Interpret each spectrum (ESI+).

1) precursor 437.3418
(81.071,51)(C6H9+) (91.055,39)(C7H7+) (93.071,54)(C7H9+) (95.086,87)(C7H11+) (105.070,74)(C8H9+) (107.086,55)(C8H11+) (109.102,52)(C8H13+) (119.086,69)(C9H11+) (121.102,50)(C9H13+) (131.086,44)(C10H11+) (145.101,73)(C11H13+) (159.117,41)(C12H15+) (191.180,68)(C14H23+) (437.342,100)(C30H45O2+ (precursor))
What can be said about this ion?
Ion formula C30H45O2+; adduct and structure open. Likely class: Prenol lipids. Energy setting: 27.5.

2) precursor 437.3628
(55.055,26)(C4H7+) (57.071,29)(C4H9+) (69.071,49)(C5H9+) (71.086,26)(C5H11+) (81.071,18)(C6H9+) (83.086,31)(C6H11+) (95.086,18)(C7H11+) (97.102,26)(C7H13+) (99.045,21)(C5H7O2+) (109.101,17)(C8H13+) (111.117,17)(C8H15+) (153.055,15)(C8H9O3+) (347.295,100)(C23H39O2+ (C4H10O2 lost)) (419.352,58)(C27H47O3+ (H2O lost))
What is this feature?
Ion formula C27H49O4+; adduct and structure open. Energy setting: 27.5.

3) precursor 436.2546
(67.055,22)(C5H7+) (81.034,36)(C5H5O+) (81.071,65)(C6H9+) (105.070,28)(C8H9+) (119.086,24)(C9H11+) (123.117,25)(C9H15+) (127.039,32)(C6H7O3+) (147.117,100)(C11H15+) (165.128,67)(C11H17O+) (193.123,21)(C12H17O2+) (197.154,31)(C12H21O2+) (229.144,24)(C12H21O4+) (243.160,83)(C13H23O4+ (C7H15NO5 lost)) (369.191,55)(C19H29O7+ (CH9NO2 lost))
Annotation?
C20H38NO9+; most likely C20H34O9 as [M+NH4]+. No structure assigned. Energy setting: 27.5.

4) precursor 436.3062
(57.071,6)(C4H9+) (69.888,2) (70.066,12)(C4H8N+) (71.086,2) (88.076,19)(C4H10NO+) (102.092,12)(C5H12NO+) (103.018,2) (135.044,4)(C8H7O2+) (163.039,67)(C9H7O3+) (207.065,73)(C11H11O4+) (256.264,46)(C16H34NO+ (C9H8O4 lost)) (436.306,100)(C25H42NO5+ (precursor))
Annotation?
Ion formula probably C25H42NO5+. Energy setting: 27.5.

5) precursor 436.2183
(79.055,2) (85.029,5)(C4H5O2+) (91.055,4)(C7H7+) (93.071,10)(C7H9+) (105.019,2) (105.070,3) (107.086,23)(C8H11+) (119.086,2) (127.039,3) (135.117,100)(C10H15+)
What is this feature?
C19H34NO10+; most likely C19H30O10 as [M+NH4]+. No structure assigned. Energy setting: 27.5.
